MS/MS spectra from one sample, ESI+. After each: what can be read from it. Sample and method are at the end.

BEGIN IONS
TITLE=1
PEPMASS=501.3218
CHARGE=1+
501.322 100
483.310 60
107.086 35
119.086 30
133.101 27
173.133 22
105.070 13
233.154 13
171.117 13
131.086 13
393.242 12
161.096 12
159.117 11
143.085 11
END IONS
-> The ion is C30H45O6+. RT = 2.6 min.
Assigned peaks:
  501.322 = C30H45O6+ (precursor)
  483.310 = C30H43O5+ (H2O lost)
  233.154 = C15H21O2+
  173.133 = C13H17+
  171.117 = C13H15+
  161.096 = C11H13O+
  159.117 = C12H15+
  143.085 = C11H11+
  131.086 = C10H11+
  119.086 = C9H11+
  107.086 = C8H11+
  105.070 = C8H9+

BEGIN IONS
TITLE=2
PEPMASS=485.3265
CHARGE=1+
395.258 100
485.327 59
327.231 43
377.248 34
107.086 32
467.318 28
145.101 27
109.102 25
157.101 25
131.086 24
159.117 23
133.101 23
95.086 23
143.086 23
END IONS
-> The ion is C30H45O5+. RT = 2.5 min.
Assigned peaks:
  485.327 = C30H45O5+ (precursor)
  467.318 = C30H43O4+ (H2O lost)
  395.258 = C26H35O3+ (C4H10O2 lost)
  159.117 = C12H15+
  157.101 = C12H13+
  145.101 = C11H13+
  143.086 = C11H11+
  131.086 = C10H11+
  109.102 = C8H13+
  107.086 = C8H11+
  95.086 = C7H11+

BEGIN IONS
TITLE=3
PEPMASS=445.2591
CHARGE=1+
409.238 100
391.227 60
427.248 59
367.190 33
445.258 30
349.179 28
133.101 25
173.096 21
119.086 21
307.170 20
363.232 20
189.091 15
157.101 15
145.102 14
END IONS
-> The ion is C26H37O6+. RT = 2.6 min.
Assigned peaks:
  445.258 = C26H37O6+ (precursor)
  427.248 = C26H35O5+ (H2O lost)
  409.238 = C26H33O4+ (2 H2O lost)
  391.227 = C26H31O3+ (3 H2O lost)
  363.232 = C25H31O2+ (CH6O4 lost)
  189.091 = C12H13O2+
  173.096 = C12H13O+
  157.101 = C12H13+
  145.102 = C11H13+
  119.086 = C9H11+

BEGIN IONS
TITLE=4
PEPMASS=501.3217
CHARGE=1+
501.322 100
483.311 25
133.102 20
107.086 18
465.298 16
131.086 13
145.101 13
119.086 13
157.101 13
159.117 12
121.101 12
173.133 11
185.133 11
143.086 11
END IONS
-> The ion is C30H45O6+. RT = 2.5 min.
Assigned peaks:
  501.322 = C30H45O6+ (precursor)
  483.311 = C30H43O5+ (H2O lost)
  185.133 = C14H17+
  173.133 = C13H17+
  159.117 = C12H15+
  157.101 = C12H13+
  145.101 = C11H13+
  143.086 = C11H11+
  131.086 = C10H11+
  121.101 = C9H13+
  119.086 = C9H11+
  107.086 = C8H11+

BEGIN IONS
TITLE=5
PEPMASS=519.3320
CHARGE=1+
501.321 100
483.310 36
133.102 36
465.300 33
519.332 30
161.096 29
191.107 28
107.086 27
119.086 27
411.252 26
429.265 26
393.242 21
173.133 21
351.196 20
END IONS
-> The ion is C30H47O7+. RT = 2.5 min.
Assigned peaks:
  519.332 = C30H47O7+ (precursor)
  501.321 = C30H45O6+ (H2O lost)
  465.300 = C30H41O4+ (3 H2O lost)
  429.265 = C26H37O5+ (C4H10O2 lost)
  191.107 = C12H15O2+
  173.133 = C13H17+
  161.096 = C11H13O+
  119.086 = C9H11+
  107.086 = C8H11+

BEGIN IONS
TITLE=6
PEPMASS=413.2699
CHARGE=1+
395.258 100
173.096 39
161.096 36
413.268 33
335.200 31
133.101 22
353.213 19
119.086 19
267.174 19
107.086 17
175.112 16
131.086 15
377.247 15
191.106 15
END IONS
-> The ion is C26H37O4+. RT = 2.6 min.
Assigned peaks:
  413.268 = C26H37O4+ (precursor)
  395.258 = C26H35O3+ (H2O lost)
  377.247 = C26H33O2+ (2 H2O lost)
  353.213 = C23H29O3+ (C3H8O lost)
  335.200 = C23H27O2+ (C3H10O2 lost)
  267.174 = C19H23O+
  191.106 = C12H15O2+
  175.112 = C12H15O+
  173.096 = C12H13O+
  161.096 = C11H13O+
  131.086 = C10H11+
  119.086 = C9H11+
  107.086 = C8H11+

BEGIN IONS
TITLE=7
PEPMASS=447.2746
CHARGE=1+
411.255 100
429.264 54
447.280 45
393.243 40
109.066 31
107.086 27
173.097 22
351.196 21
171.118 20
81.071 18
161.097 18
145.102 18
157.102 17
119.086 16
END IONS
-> The ion is C26H39O6+. RT = 2.6 min.
Assigned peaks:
  447.280 = C26H39O6+ (precursor)
  429.264 = C26H37O5+ (H2O lost)
  411.255 = C26H35O4+ (2 H2O lost)
  393.243 = C26H33O3+ (3 H2O lost)
  351.196 = C23H27O3+ (C3H12O3 lost)
  173.097 = C12H13O+
  171.118 = C13H15+
  161.097 = C11H13O+
  157.102 = C12H13+
  145.102 = C11H13+
  119.086 = C9H11+
  109.066 = C7H9O+
  107.086 = C8H11+
  81.071 = C6H9+

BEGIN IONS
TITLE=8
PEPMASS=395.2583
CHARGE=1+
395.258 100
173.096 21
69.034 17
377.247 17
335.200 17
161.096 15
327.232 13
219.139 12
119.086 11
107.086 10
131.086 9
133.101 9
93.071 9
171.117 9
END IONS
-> The ion is C26H35O3+. Possibly an in-source product of scan 2. RT = 2.5 min.
Assigned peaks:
  395.258 = C26H35O3+ (precursor)
  327.232 = C22H31O2+ (C4H4O lost)
  219.139 = C14H19O2+
  173.096 = C12H13O+
  171.117 = C13H15+
  161.096 = C11H13O+
  131.086 = C10H11+
  119.086 = C9H11+
  107.086 = C8H11+
  93.071 = C7H9+
  69.034 = C4H5O+

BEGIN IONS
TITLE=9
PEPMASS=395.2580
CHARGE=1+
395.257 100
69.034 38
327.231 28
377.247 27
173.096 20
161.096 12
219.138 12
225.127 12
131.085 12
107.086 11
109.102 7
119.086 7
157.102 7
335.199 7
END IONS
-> The ion is C26H35O3+. RT = 2.5 min.
Assigned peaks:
  395.257 = C26H35O3+ (precursor)
  225.127 = C16H17O+
  219.138 = C14H19O2+
  173.096 = C12H13O+
  161.096 = C11H13O+
  157.102 = C12H13+
  131.085 = C10H11+
  119.086 = C9H11+
  109.102 = C8H13+
  107.086 = C8H11+
  69.034 = C4H5O+

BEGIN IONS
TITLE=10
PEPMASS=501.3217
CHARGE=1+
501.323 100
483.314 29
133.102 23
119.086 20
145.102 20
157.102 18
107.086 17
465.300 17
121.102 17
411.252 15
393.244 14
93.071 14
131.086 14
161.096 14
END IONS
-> The ion is C30H45O6+. RT = 2.4 min.
Assigned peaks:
  501.323 = C30H45O6+ (precursor)
  483.314 = C30H43O5+ (H2O lost)
  465.300 = C30H41O4+ (2 H2O lost)
  161.096 = C11H13O+
  157.102 = C12H13+
  145.102 = C11H13+
  131.086 = C10H11+
  121.102 = C9H13+
  119.086 = C9H11+
  107.086 = C8H11+
  93.071 = C7H9+

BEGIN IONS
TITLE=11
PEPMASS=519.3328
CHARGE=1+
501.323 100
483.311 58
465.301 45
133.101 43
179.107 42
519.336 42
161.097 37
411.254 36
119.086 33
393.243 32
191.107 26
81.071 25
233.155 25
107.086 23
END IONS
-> The ion is C30H47O7+. RT = 2.6 min.
Assigned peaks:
  519.336 = C30H47O7+ (precursor)
  501.323 = C30H45O6+ (H2O lost)
  483.311 = C30H43O5+ (2 H2O lost)
  465.301 = C30H41O4+ (3 H2O lost)
  233.155 = C15H21O2+
  191.107 = C12H15O2+
  179.107 = C11H15O2+
  161.097 = C11H13O+
  119.086 = C9H11+
  107.086 = C8H11+
  81.071 = C6H9+

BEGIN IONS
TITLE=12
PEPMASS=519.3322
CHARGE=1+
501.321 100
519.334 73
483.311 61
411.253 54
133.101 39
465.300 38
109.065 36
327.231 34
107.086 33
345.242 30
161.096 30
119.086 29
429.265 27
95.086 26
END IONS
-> The ion is C30H47O7+. RT = 2.3 min.
Assigned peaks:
  519.334 = C30H47O7+ (precursor)
  501.321 = C30H45O6+ (H2O lost)
  483.311 = C30H43O5+ (2 H2O lost)
  465.300 = C30H41O4+ (3 H2O lost)
  429.265 = C26H37O5+ (C4H10O2 lost)
  161.096 = C11H13O+
  119.086 = C9H11+
  109.065 = C7H9O+
  107.086 = C8H11+
  95.086 = C7H11+

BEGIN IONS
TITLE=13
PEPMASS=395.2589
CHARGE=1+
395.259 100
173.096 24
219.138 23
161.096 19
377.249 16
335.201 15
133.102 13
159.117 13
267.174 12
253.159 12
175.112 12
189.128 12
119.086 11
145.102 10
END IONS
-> The ion is C26H35O3+. RT = 2.6 min.
Assigned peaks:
  395.259 = C26H35O3+ (precursor)
  377.249 = C26H33O2+ (H2O lost)
  335.201 = C23H27O2+ (C3H8O lost)
  267.174 = C19H23O+
  253.159 = C18H21O+
  219.138 = C14H19O2+
  189.128 = C13H17O+
  175.112 = C12H15O+
  173.096 = C12H13O+
  161.096 = C11H13O+
  159.117 = C12H15+
  145.102 = C11H13+
  119.086 = C9H11+

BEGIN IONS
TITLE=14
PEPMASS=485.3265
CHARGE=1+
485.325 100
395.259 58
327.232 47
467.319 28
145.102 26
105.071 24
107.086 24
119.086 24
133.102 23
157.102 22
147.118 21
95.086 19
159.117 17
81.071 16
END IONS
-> The ion is C30H45O5+. RT = 2.6 min.
Assigned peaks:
  485.325 = C30H45O5+ (precursor)
  395.259 = C26H35O3+ (C4H10O2 lost)
  327.232 = C22H31O2+
  159.117 = C12H15+
  157.102 = C12H13+
  147.118 = C11H15+
  145.102 = C11H13+
  119.086 = C9H11+
  107.086 = C8H11+
  105.071 = C8H9+
  95.086 = C7H11+
  81.071 = C6H9+

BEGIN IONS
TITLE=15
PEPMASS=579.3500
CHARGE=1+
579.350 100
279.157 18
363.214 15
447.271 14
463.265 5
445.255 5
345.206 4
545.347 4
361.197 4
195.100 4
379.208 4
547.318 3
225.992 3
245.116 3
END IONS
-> No annotation. RT = 2.5 min

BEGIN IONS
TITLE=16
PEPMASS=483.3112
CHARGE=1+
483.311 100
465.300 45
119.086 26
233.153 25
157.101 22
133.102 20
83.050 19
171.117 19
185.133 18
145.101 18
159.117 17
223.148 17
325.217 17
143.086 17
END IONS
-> The ion is C30H43O5+. RT = 2.5 min.
Assigned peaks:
  483.311 = C30H43O5+ (precursor)
  465.300 = C30H41O4+ (H2O lost)
  325.217 = C22H29O2+
  233.153 = C15H21O2+
  223.148 = C17H19+
  185.133 = C14H17+
  171.117 = C13H15+
  159.117 = C12H15+
  157.101 = C12H13+
  145.101 = C11H13+
  143.086 = C11H11+
  119.086 = C9H11+
  83.050 = C5H7O+

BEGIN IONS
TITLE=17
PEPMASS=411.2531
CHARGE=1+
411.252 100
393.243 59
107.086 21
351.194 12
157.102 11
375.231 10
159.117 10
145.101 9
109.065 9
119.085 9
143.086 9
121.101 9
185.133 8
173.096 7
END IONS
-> The ion is C26H35O4+. RT = 2.6 min.
Assigned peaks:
  411.252 = C26H35O4+ (precursor)
  393.243 = C26H33O3+ (H2O lost)
  185.133 = C14H17+
  173.096 = C12H13O+
  159.117 = C12H15+
  157.102 = C12H13+
  145.101 = C11H13+
  143.086 = C11H11+
  121.101 = C9H13+
  119.085 = C9H11+
  109.065 = C7H9O+
  107.086 = C8H11+

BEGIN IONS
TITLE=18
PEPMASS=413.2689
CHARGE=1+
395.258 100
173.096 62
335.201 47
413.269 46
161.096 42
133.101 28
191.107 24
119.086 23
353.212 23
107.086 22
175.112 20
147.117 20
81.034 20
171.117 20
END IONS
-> The ion is C26H37O4+. RT = 2.6 min.
Assigned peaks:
  413.269 = C26H37O4+ (precursor)
  395.258 = C26H35O3+ (H2O lost)
  353.212 = C23H29O3+ (C3H8O lost)
  335.201 = C23H27O2+ (C3H10O2 lost)
  191.107 = C12H15O2+
  175.112 = C12H15O+
  173.096 = C12H13O+
  171.117 = C13H15+
  161.096 = C11H13O+
  147.117 = C11H15+
  119.086 = C9H11+
  107.086 = C8H11+
  81.034 = C5H5O+

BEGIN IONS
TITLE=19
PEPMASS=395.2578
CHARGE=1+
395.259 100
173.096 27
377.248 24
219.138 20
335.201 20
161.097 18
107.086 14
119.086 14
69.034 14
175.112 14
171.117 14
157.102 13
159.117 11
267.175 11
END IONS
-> The ion is C26H35O3+. RT = 2.6 min.
Assigned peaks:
  395.259 = C26H35O3+ (precursor)
  377.248 = C26H33O2+ (H2O lost)
  335.201 = C23H27O2+ (C3H8O lost)
  267.175 = C19H23O+
  219.138 = C14H19O2+
  175.112 = C12H15O+
  173.096 = C12H13O+
  171.117 = C13H15+
  161.097 = C11H13O+
  159.117 = C12H15+
  157.102 = C12H13+
  119.086 = C9H11+
  107.086 = C8H11+
  69.034 = C4H5O+

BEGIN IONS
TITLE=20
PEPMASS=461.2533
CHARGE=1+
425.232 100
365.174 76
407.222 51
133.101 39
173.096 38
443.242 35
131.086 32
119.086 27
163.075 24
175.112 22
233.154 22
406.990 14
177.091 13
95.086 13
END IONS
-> The ion is C26H37O7+. RT = 2.5 min.
Assigned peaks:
  425.232 = C26H33O5+ (2 H2O lost)
  407.222 = C26H31O4+ (3 H2O lost)
  233.154 = C15H21O2+
  175.112 = C12H15O+
  173.096 = C12H13O+
  163.075 = C10H11O2+
  131.086 = C10H11+
  119.086 = C9H11+
  95.086 = C7H11+

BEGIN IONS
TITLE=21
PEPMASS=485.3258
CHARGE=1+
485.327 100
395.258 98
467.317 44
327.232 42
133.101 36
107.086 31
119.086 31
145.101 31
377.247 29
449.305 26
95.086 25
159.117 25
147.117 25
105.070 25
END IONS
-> The ion is C30H45O5+. RT = 2.6 min.
Assigned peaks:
  485.327 = C30H45O5+ (precursor)
  467.317 = C30H43O4+ (H2O lost)
  449.305 = C30H41O3+ (2 H2O lost)
  395.258 = C26H35O3+ (C4H10O2 lost)
  327.232 = C22H31O2+
  159.117 = C12H15+
  147.117 = C11H15+
  145.101 = C11H13+
  119.086 = C9H11+
  107.086 = C8H11+
  105.070 = C8H9+
  95.086 = C7H11+

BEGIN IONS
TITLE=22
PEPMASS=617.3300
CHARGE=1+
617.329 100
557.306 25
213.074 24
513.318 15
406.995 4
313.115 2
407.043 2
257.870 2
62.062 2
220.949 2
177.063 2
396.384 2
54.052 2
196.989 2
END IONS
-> Not annotated. RT = 2.4 min

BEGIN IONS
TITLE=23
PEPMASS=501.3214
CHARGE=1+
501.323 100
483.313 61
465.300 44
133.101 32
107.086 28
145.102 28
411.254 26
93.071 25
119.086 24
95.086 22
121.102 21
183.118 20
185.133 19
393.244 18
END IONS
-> The ion is C30H45O6+. RT = 2.6 min.
Assigned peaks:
  501.323 = C30H45O6+ (precursor)
  483.313 = C30H43O5+ (H2O lost)
  465.300 = C30H41O4+ (2 H2O lost)
  411.254 = C26H35O4+ (C4H10O2 lost)
  185.133 = C14H17+
  183.118 = C14H15+
  145.102 = C11H13+
  121.102 = C9H13+
  119.086 = C9H11+
  107.086 = C8H11+
  95.086 = C7H11+
  93.071 = C7H9+

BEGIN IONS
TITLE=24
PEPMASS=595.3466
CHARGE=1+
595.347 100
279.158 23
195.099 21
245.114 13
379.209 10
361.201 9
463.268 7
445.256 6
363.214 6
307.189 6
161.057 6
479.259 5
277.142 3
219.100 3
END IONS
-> No confident match or formula. RT = 2.6 min

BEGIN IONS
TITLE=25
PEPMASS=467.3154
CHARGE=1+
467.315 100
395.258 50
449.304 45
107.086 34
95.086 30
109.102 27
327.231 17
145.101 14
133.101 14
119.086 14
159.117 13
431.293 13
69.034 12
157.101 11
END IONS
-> The ion is C30H43O4+. RT = 2.6 min.
Assigned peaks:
  467.315 = C30H43O4+ (precursor)
  395.258 = C26H35O3+ (C4H8O lost)
  159.117 = C12H15+
  157.101 = C12H13+
  145.101 = C11H13+
  119.086 = C9H11+
  109.102 = C8H13+
  107.086 = C8H11+
  95.086 = C7H11+
  69.034 = C4H5O+

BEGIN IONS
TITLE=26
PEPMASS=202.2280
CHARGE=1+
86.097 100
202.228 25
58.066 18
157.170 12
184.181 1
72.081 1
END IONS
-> The ion is C11H28N3+. Class: Organonitrogen compounds. RT = 2.4 min.
Assigned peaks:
  202.228 = C11H28N3+ (precursor)
  157.170 = C9H21N2+ (C2H7N lost)
  86.097 = C5H12N+
  58.066 = C3H8N+
Ranked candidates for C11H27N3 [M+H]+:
  51% 2,6,10-Trimethyl-2,6,10-triazaundecane, CN(C)CCCN(C)CCCN(C)C
  49% none of these

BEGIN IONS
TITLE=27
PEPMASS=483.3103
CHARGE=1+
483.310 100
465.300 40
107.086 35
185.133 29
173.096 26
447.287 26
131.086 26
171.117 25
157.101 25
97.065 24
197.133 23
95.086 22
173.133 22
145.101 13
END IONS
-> The ion is C30H43O5+. Possibly formed in the source. RT = 2.6 min.
Assigned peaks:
  483.310 = C30H43O5+ (precursor)
  465.300 = C30H41O4+ (H2O lost)
  197.133 = C15H17+
  185.133 = C14H17+
  173.133 = C13H17+
  173.096 = C12H13O+
  171.117 = C13H15+
  157.101 = C12H13+
  145.101 = C11H13+
  131.086 = C10H11+
  107.086 = C8H11+
  97.065 = C6H9O+
  95.086 = C7H11+

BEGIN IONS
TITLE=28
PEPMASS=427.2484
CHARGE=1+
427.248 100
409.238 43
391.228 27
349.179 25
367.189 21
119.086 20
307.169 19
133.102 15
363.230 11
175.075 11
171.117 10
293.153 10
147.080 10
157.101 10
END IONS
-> The ion is C26H35O5+. RT = 2.6 min.
Assigned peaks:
  427.248 = C26H35O5+ (precursor)
  409.238 = C26H33O4+ (H2O lost)
  391.228 = C26H31O3+ (2 H2O lost)
  307.169 = C21H23O2+
  293.153 = C20H21O2+
  175.075 = C11H11O2+
  171.117 = C13H15+
  157.101 = C12H13+
  147.080 = C10H11O+
  119.086 = C9H11+

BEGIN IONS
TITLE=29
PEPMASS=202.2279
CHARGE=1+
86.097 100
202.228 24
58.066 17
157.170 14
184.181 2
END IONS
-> The ion is C11H28N3+. RT = 2.3 min.
Assigned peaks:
  202.228 = C11H28N3+ (precursor)
  157.170 = C9H21N2+ (C2H7N lost)
  86.097 = C5H12N+
  58.066 = C3H8N+
Ranked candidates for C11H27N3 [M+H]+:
  51% 2,6,10-Trimethyl-2,6,10-triazaundecane, CN(C)CCCN(C)CCCN(C)C
  49% none of these

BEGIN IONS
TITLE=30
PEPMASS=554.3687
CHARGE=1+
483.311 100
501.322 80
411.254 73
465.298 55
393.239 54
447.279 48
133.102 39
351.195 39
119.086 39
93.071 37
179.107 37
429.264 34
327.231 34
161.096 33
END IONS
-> Ion C30H52NO8+, likely [M+NH4]+ of C30H48O8; structure open. RT = 2.6 min.
Assigned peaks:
  501.322 = C30H45O6+ (2 H2O + NH3 lost)
  483.311 = C30H43O5+ (H9NO3 lost)
  179.107 = C11H15O2+
  161.096 = C11H13O+
  119.086 = C9H11+
  93.071 = C7H9+

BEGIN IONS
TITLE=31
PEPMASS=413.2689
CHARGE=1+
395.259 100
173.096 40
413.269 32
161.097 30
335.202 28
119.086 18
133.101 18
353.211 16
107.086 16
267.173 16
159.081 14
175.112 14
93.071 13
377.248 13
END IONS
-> The ion is C26H37O4+. RT = 2.5 min.
Assigned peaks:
  413.269 = C26H37O4+ (precursor)
  395.259 = C26H35O3+ (H2O lost)
  377.248 = C26H33O2+ (2 H2O lost)
  353.211 = C23H29O3+ (C3H8O lost)
  335.202 = C23H27O2+ (C3H10O2 lost)
  175.112 = C12H15O+
  173.096 = C12H13O+
  161.097 = C11H13O+
  159.081 = C11H11O+
  119.086 = C9H11+
  107.086 = C8H11+
  93.071 = C7H9+

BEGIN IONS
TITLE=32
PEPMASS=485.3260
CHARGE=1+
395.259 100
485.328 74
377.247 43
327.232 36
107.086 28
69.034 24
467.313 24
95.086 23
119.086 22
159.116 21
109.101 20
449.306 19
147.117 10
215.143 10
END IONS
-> The ion is C30H45O5+. RT = 2.5 min.
Assigned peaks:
  485.328 = C30H45O5+ (precursor)
  449.306 = C30H41O3+ (2 H2O lost)
  395.259 = C26H35O3+ (C4H10O2 lost)
  327.232 = C22H31O2+
  215.143 = C15H19O+
  159.116 = C12H15+
  147.117 = C11H15+
  119.086 = C9H11+
  109.101 = C8H13+
  107.086 = C8H11+
  95.086 = C7H11+
  69.034 = C4H5O+

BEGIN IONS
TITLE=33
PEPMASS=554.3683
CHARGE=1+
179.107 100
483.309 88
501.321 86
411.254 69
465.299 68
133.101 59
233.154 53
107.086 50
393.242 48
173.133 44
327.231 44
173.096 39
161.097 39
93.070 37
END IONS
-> Ion C30H52NO8+, likely [M+NH4]+ of C30H48O8; structure open. RT = 2.6 min.
Assigned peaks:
  501.321 = C30H45O6+ (2 H2O + NH3 lost)
  233.154 = C15H21O2+
  179.107 = C11H15O2+
  173.133 = C13H17+
  173.096 = C12H13O+
  161.097 = C11H13O+
  107.086 = C8H11+
  93.070 = C7H9+

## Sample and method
Organism: Aglaia simplicifolia
Instrument: Q Exactive
Study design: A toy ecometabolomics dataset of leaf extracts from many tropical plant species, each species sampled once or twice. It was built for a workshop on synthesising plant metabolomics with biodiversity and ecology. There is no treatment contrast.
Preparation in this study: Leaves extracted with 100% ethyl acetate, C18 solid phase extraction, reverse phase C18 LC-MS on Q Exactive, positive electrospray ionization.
Sample metadata: material: leaves; extract: ethyl acetate (100%); method: Q Exactive, reverse phase C18, ESI positive
Study: sdiv ecometabolomics toydataset
Tags: ecometabolomics
